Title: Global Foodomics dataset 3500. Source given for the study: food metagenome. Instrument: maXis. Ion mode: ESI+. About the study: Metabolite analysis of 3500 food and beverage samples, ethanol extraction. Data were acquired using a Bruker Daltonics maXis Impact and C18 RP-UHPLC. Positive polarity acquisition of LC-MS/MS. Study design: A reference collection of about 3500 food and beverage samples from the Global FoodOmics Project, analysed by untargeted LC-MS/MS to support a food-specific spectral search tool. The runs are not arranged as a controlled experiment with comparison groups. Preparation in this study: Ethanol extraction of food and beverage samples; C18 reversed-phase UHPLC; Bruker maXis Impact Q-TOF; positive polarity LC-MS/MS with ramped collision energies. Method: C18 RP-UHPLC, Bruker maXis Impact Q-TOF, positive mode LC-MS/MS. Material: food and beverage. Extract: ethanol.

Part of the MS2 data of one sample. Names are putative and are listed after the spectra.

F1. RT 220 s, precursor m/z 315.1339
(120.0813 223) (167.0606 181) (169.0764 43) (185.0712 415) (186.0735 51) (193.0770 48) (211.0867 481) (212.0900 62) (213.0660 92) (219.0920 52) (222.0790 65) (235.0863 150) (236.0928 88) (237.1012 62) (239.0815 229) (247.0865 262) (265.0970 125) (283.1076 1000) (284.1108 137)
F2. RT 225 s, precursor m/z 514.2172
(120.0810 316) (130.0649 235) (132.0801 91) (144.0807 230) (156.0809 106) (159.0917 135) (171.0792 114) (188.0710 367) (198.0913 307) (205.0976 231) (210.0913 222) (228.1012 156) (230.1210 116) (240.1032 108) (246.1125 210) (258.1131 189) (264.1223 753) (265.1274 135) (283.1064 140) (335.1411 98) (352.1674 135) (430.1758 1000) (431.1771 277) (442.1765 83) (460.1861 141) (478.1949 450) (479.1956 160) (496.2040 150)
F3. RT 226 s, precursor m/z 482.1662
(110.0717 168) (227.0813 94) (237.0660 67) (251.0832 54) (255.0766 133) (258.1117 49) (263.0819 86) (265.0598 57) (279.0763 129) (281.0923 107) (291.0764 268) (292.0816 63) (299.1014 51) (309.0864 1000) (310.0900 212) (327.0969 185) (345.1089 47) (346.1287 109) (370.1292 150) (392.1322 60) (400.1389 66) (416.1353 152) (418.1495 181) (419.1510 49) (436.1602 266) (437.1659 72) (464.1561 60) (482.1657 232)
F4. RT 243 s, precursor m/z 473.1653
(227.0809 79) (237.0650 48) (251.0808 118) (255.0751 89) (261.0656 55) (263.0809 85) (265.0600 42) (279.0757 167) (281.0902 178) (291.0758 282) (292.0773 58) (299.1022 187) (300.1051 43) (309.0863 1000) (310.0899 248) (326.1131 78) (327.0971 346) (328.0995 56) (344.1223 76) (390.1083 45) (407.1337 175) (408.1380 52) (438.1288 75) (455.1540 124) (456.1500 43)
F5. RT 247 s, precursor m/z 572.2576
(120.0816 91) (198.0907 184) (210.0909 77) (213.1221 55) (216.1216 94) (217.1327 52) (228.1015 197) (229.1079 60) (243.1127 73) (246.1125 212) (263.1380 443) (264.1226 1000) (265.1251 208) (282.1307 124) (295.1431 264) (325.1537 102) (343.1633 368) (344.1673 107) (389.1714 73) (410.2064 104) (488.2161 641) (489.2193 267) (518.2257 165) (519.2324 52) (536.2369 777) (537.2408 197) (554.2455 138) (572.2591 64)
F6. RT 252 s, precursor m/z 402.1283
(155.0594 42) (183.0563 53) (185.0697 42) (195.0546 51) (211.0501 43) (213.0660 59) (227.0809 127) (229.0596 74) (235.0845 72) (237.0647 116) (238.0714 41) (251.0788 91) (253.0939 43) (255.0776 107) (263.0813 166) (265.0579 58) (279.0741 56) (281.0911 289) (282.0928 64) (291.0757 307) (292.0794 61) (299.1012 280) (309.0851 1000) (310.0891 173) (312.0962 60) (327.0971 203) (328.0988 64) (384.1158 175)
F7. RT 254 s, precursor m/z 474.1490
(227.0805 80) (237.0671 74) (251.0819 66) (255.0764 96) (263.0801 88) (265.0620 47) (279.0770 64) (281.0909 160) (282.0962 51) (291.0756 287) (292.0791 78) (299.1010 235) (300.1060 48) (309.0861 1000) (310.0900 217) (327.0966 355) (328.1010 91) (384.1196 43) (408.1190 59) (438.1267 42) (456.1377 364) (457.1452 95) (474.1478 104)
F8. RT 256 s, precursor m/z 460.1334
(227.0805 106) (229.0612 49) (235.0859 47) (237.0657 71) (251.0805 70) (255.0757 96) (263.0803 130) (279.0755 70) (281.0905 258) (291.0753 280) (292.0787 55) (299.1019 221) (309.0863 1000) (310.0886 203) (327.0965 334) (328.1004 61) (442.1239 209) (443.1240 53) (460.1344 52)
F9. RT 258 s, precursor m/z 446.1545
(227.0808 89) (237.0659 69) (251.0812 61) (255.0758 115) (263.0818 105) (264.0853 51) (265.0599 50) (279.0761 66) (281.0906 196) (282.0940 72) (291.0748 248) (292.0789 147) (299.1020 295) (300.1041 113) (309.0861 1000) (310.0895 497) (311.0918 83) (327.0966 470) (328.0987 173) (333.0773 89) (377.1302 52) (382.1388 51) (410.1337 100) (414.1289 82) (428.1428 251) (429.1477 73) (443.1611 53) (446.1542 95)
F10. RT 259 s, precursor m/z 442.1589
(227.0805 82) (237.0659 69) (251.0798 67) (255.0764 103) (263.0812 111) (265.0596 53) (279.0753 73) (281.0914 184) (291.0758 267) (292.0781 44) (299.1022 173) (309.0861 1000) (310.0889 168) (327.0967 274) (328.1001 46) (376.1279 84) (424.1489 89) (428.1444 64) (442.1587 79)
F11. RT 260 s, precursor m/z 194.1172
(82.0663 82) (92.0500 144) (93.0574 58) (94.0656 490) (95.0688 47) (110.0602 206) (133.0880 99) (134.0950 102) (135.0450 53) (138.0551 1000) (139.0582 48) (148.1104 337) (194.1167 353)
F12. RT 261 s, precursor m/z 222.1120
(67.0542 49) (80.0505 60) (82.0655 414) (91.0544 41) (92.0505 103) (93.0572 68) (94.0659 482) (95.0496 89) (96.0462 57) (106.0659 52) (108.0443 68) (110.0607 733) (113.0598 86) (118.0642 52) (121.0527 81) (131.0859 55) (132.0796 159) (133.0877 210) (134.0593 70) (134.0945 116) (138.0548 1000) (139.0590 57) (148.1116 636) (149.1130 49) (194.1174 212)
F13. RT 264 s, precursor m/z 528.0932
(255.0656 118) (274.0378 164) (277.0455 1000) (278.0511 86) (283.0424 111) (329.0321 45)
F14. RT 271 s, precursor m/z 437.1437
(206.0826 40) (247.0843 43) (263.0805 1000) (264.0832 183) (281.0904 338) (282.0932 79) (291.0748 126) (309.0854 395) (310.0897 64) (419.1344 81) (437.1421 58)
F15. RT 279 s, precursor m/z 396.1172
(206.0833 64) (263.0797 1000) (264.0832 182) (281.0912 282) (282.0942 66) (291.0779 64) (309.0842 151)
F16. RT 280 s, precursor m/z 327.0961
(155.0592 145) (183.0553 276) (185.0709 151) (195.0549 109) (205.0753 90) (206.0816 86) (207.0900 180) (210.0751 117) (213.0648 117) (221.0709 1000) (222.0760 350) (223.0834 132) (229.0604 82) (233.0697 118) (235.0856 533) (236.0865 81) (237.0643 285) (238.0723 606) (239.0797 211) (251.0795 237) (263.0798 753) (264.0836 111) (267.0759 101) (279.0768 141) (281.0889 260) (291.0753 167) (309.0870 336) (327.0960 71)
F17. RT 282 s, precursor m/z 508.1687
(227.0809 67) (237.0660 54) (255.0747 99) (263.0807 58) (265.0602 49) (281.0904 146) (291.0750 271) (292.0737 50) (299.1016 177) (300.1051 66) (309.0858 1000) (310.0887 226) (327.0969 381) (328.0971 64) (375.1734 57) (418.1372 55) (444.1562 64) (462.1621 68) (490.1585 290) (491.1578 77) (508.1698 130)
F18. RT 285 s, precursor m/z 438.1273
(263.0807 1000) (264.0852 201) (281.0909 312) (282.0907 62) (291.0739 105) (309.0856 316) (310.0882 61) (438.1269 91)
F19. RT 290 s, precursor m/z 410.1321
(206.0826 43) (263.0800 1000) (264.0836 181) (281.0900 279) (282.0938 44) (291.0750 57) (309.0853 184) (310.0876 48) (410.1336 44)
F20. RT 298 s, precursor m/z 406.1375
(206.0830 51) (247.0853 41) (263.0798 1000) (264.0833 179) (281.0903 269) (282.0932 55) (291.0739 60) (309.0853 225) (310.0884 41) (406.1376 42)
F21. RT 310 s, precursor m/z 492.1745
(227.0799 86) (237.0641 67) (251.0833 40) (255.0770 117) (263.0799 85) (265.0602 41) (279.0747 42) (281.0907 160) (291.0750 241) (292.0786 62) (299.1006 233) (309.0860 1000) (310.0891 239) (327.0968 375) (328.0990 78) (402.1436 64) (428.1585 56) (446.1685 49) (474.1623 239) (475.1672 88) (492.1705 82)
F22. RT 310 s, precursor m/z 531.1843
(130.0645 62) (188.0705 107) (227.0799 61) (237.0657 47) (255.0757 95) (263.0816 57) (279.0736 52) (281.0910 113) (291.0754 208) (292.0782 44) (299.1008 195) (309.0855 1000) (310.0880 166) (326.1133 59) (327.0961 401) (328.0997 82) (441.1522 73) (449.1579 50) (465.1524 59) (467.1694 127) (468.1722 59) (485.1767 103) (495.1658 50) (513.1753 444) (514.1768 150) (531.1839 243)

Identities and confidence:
F1 (315.1339): Likely formula C17H18N2O4 ([M+H]+, ion C17H19N2O4+). Class: Harmala alkaloids.
Assigned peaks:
  120.0813 = C8H10N+
  167.0606 = C11H7N2+
  169.0764 = C11H9N2+
  185.0712 = C11H9N2O+
  193.0770 = C13H9N2+
  211.0867 = C13H11N2O+
  213.0660 = C12H9N2O2+
  219.0920 = C15H11N2+ (C2H8O4 lost)
  235.0863 = C12H13NO4+•
  236.0928 = C12H14NO4+ (C5H5N lost)
  239.0815 = C14H11N2O2+ (C3H8O2 lost)
  247.0865 = C16H11N2O+ (CH8O3 lost)
  265.0970 = C16H13N2O2+ (CH6O2 lost)
  283.1076 = C16H15N2O3+ (CH4O lost)
Structure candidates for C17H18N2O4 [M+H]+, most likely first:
  COC(CC(=O)c1nccc2c1[nH]c1ccccc12)C(O)CO (in silico) 0.13
  something else 0.87
F2 (514.2172): Likely formula C26H31N3O8 ([M+H]+, ion C26H32N3O8+). Class: Carboxylic acids and derivatives.
Assigned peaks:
  120.0810 = C8H10N+
  130.0649 = C9H8N+
  144.0807 = C10H10N+
  156.0809 = C11H10N+
  159.0917 = C10H11N2+
  171.0792 = C10H9N3+•
  188.0710 = C11H10NO2+
  198.0913 = C13H12NO+
  205.0976 = C11H13N2O2+
  210.0913 = C14H12NO+
  228.1012 = C11H16O5+•
  240.1032 = C15H14NO2+
  246.1125 = C14H16NO3+
  258.1131 = C15H16NO3+
  283.1064 = C13H17NO6+•
  335.1411 = C20H19N2O3+
  352.1674 = C20H22N3O3+
  442.1765 = C26H24N3O4+ (H8O4 lost)
  460.1861 = C23H28N2O8+•
Structure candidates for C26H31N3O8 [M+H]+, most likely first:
  O=C(O)C(Cc1c[nH]c2ccccc12)NC(=O)C(Cc1ccccc1)NCC(=O)C(O)C(O)C(O)CO (in silico) 0.15
  something else 0.85
F3 (482.1662): Likely formula C23H23N5O7 ([M+H]+, ion C23H24N5O7+).
Assigned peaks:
  110.0717 = C5H8N3+
  237.0660 = C14H9N2O2+
  251.0832 = C15H11N2O2+
  263.0819 = C16H11N2O2+
  327.0969 = C12H15N4O7+
  345.1089 = C17H17N2O6+
  370.1292 = C20H20NO6+
  418.1495 = C19H22N4O7+•
  464.1561 = C23H22N5O6+ (H2O lost)
  482.1657 = C23H24N5O7+ (precursor)
F4 (473.1653): Likely formula C22H24N4O8 ([M+H]+, ion C22H25N4O8+).
Assigned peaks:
  251.0808 = C12H13NO5+•
  261.0656 = C16H9N2O2+
  279.0757 = C13H13NO6+•
  281.0902 = C11H13N4O5+
  291.0758 = C14H13NO6+•
  299.1022 = C13H17NO7+•
  407.1337 = C18H21N3O8+•
F5 (572.2576): Likely formula C29H37N3O9 ([M+H]+, ion C29H38N3O9+). Class: Carboxylic acids and derivatives.
Assigned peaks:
  120.0816 = C8H10N+
  198.0907 = C10H14O4+•
  228.1015 = C11H16O5+•
  229.1079 = C11H17O5+
  243.1127 = C14H15N2O2+
  246.1125 = C14H16NO3+
  295.1431 = C15H21NO5+•
  325.1537 = C16H23NO6+•
  343.1633 = C16H25NO7+•
  389.1714 = C20H25N2O6+
  410.2064 = C20H30N2O7+•
  488.2161 = C25H32N2O8+•
  518.2257 = C26H34N2O9+•
  572.2591 = C29H38N3O9+ (precursor)
Structure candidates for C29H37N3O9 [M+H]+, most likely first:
  O=C(O)C(Cc1ccccc1)NC(=O)C1CCCN1C(=O)C(Cc1ccccc1)NCC(=O)C(O)C(O)C(O)CO (in silico) 0.20
  something else 0.80
F6 (402.1283): Likely formula C19H19N3O7 ([M+H]+, ion C19H20N3O7+).
Assigned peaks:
  183.0563 = C11H7N2O+
  211.0501 = C12H7N2O2+
  213.0660 = C12H9N2O2+
  227.0809 = C10H13NO5+•
  237.0647 = C11H11NO5+•
  238.0714 = C11H12NO5+
  255.0776 = C14H11N2O3+
  263.0813 = C16H11N2O2+
  281.0911 = C13H15NO6+•
  291.0757 = C14H13NO6+•
  299.1012 = C13H17NO7+•
  309.0851 = C14H15NO7+•
F7 (474.1490): Likely formula C22H23N3O9 ([M+H]+, ion C22H24N3O9+). Class: Carboxylic acids and derivatives.
Assigned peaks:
  237.0671 = C14H9N2O2+
  251.0819 = C15H11N2O2+
  255.0764 = C14H11N2O3+
  265.0620 = C15H9N2O3+
  279.0770 = C16H11N2O3+
  281.0909 = C13H15NO6+•
  291.0756 = C14H13NO6+•
  299.1010 = C13H17NO7+•
  309.0861 = C14H15NO7+•
  327.0966 = C14H17NO8+•
  384.1196 = C19H18N3O6+ (C3H6O3 lost)
  474.1478 = C22H24N3O9+ (precursor)
Structure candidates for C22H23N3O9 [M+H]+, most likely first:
  O=C(O)CCC(NC(=O)c1cc2c([nH]c3ccccc32)c(C(=O)CC(O)C(O)CO)n1)C(=O)O (in silico) 0.11
  something else 0.89
F8 (460.1334): Likely formula C21H21N3O9 ([M+H]+, ion C21H22N3O9+). Class: Carboxylic acids and derivatives.
Assigned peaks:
  227.0805 = C10H13NO5+•
  229.0612 = C12H9N2O3+
  237.0657 = C14H9N2O2+
  263.0803 = C13H13NO5+•
  281.0905 = C13H15NO6+•
  291.0753 = C14H13NO6+•
  299.1019 = C13H17NO7+•
  309.0863 = C14H15NO7+•
  327.0965 = C14H17NO8+•
  460.1344 = C21H22N3O9+ (precursor)
F9 (446.1545): Likely formula C21H23N3O8 ([M+H]+, ion C21H24N3O8+). Class: Harmala alkaloids.
Assigned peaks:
  237.0659 = C14H9N2O2+
  255.0758 = C11H13NO6+•
  263.0818 = C16H11N2O2+
  281.0906 = C13H15NO6+•
  291.0748 = C14H13NO6+•
  292.0789 = C9H14N3O8+
  299.1020 = C13H17NO7+•
  309.0861 = C14H15NO7+•
  327.0966 = C14H17NO8+•
  333.0773 = C20H13O5+
  446.1542 = C21H24N3O8+ (precursor)
Structure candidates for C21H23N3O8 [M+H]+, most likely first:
  CC(O)C(NC(=O)c1cc2c([nH]c3ccccc32)c(C(=O)CC(O)C(O)CO)n1)C(=O)O (in silico) 0.12
  something else 0.88
F10 (442.1589): Likely formula C22H23N3O7 ([M+H]+, ion C22H24N3O7+). Class: Harmala alkaloids.
Assigned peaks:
  237.0659 = C14H9N2O2+
  255.0764 = C14H11N2O3+
  263.0812 = C16H11N2O2+
  281.0914 = C13H15NO6+•
  291.0758 = C14H13NO6+•
  299.1022 = C13H17NO7+•
  309.0861 = C14H15NO7+•
  442.1587 = C22H24N3O7+ (precursor)
Structure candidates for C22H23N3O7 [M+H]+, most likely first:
  O=C(CC(O)C(O)CO)c1nc(C(=O)N2CCCC2C(=O)O)cc2c1[nH]c1ccccc12 (in silico) 0.17
  something else 0.83
F11 (194.1172): Likely formula C11H15NO2 ([M+H]+, ion C11H16NO2+).
Assigned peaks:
  82.0663 = C5H8N+
  92.0500 = C6H6N+
  94.0656 = C6H8N+
  110.0602 = C6H8NO+ (C5H8O lost)
  135.0450 = C8H7O2+ (C3H9N lost)
  138.0551 = C7H8NO2+ (C4H8 lost)
  194.1167 = C11H16NO2+ (precursor)
F12 (222.1120): Likely formula C12H15NO3 ([M+H]+, ion C12H16NO3+).
Assigned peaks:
  67.0542 = C5H7+
  80.0505 = C5H6N+
  82.0655 = C5H8N+
  91.0544 = C7H7+
  92.0505 = C6H6N+
  94.0659 = C6H8N+
  95.0496 = C6H7O+
  106.0659 = C7H8N+
  108.0443 = C6H6NO+
  110.0607 = C6H8NO+
  113.0598 = C6H9O2+
  131.0859 = C10H11+ (C2H5NO3 lost)
  138.0548 = C7H8NO2+ (C5H8O lost)
  194.1174 = C11H16NO2+ (CO lost)
F13 (528.0932): Unknown.
F14 (437.1437): Likely formula C22H20N4O6 ([M+H]+, ion C22H21N4O6+).
Assigned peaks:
  206.0826 = C11H12NO3+
  247.0843 = C11H11N4O3+
  263.0805 = C13H13NO5+•
  281.0904 = C11H13N4O5+
  291.0748 = C12H11N4O5+
  309.0854 = C12H13N4O6+
Structure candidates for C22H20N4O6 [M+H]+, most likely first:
  NC(=O)CCC(NC(=O)c1cc2c([nH]c3ccccc32)c(-c2ccc(CO)o2)n1)C(=O)O (in silico) 0.22
  something else 0.78
F15 (396.1172): Likely formula C20H17N3O6 ([M+H]+, ion C20H18N3O6+).
Assigned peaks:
  206.0833 = C11H12NO3+
  263.0797 = C13H13NO5+•
  291.0779 = C17H11N2O3+
Structure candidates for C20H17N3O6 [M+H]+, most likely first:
  O=C(NC(CO)C(=O)O)c1cc2c([nH]c3ccccc32)c(-c2ccc(CO)o2)n1 (in silico) 0.20
  something else 0.80
F16 (327.0961): Likely formula C17H14N2O5 ([M+H]+, ion C17H15N2O5+).
Assigned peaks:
  155.0592 = C7H9NO3+•
  183.0553 = C11H7N2O+
  185.0709 = C11H9N2O+
  206.0816 = C11H12NO3+
  213.0648 = C9H11NO5+•
  221.0709 = C14H9N2O+
  233.0697 = C12H11NO4+•
  237.0643 = C11H11NO5+•
  238.0723 = C11H12NO5+ (C6H3N lost)
  263.0798 = C13H13NO5+•
  279.0768 = C16H11N2O3+ (CH4O2 lost)
  309.0870 = C17H13N2O4+ (H2O lost)
  327.0960 = C17H15N2O5+ (precursor)
Structure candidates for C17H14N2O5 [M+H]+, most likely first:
  O=C(CO)CCC(=O)c1nc(C(=O)O)cc2c1[nH]c1ccccc12 0.40
  O=C(O)c1cc2c([nH]c3ccccc32)c(C=CC(=O)C(O)CO)n1 (in silico) 0.03
  something else 0.57
F17 (508.1687): Likely formula C26H25N3O8 ([M+H]+, ion C26H26N3O8+).
Assigned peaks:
  237.0660 = C14H9N2O2+
  281.0904 = C13H15NO6+•
  291.0750 = C14H13NO6+•
  292.0737 = C16H10N3O3+
  299.1016 = C13H17NO7+•
  309.0858 = C14H15NO7+•
  327.0969 = C14H17NO8+•
  328.0971 = C21H14NO3+
  375.1734 = C23H23N2O3+
  444.1562 = C25H22N3O5+ (CH2O2 + H2O lost)
  508.1698 = C26H26N3O8+ (precursor)
F18 (438.1273): Likely formula C22H19N3O7 ([M+H]+, ion C22H20N3O7+). Class: Carboxylic acids and derivatives.
Assigned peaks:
  263.0807 = C13H13NO5+•
  281.0909 = C13H15NO6+•
  291.0739 = C14H13NO6+•
  309.0856 = C14H15NO7+•
  438.1269 = C22H20N3O7+ (precursor)
Structure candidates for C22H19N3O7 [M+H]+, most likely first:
  O=C(O)CCC(NC(=O)c1cc2c([nH]c3ccccc32)c(-c2ccc(CO)o2)n1)C(=O)O (in silico) 0.21
  something else 0.79
F19 (410.1321): Formula C19H18F3N3O4 ([M+H]+), rings plus double bonds: 11. No structure assigned.
Assigned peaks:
  263.0800 = C14H10F3N2+
  410.1336 = C19H19F3N3O4+ (precursor)
F20 (406.1375): Likely formula C22H19N3O5 ([M+H]+, ion C22H20N3O5+).
Assigned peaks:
  206.0830 = C11H12NO3+
  263.0798 = C13H13NO5+•
  406.1376 = C22H20N3O5+ (precursor)
Structure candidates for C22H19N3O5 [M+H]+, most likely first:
  O=C(O)C1CCCN1C(=O)c1cc2c([nH]c3ccccc32)c(-c2ccc(CO)o2)n1 (in silico) 0.21
  something else 0.79
F21 (492.1745): Likely formula C26H25N3O7 ([M+H]+, ion C26H26N3O7+). Class: Carboxylic acids and derivatives.
Assigned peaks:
  251.0833 = C15H11N2O2+
  255.0770 = C14H11N2O3+
  281.0907 = C13H15NO6+•
  291.0750 = C14H13NO6+•
  299.1006 = C13H17NO7+•
  309.0860 = C14H15NO7+•
F22 (531.1843): Likely formula C28H26N4O7 ([M+H]+, ion C28H27N4O7+).
Assigned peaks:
  237.0657 = C14H9N2O2+
  263.0816 = C16H11N2O2+
  279.0736 = C11H11N4O5+
  299.1008 = C11H15N4O6+
  309.0855 = C12H13N4O6+
  327.0961 = C12H15N4O7+
  467.1694 = C24H25N3O7+•
  495.1658 = C28H23N4O5+ (2 H2O lost)
  531.1839 = C28H27N4O7+ (precursor)
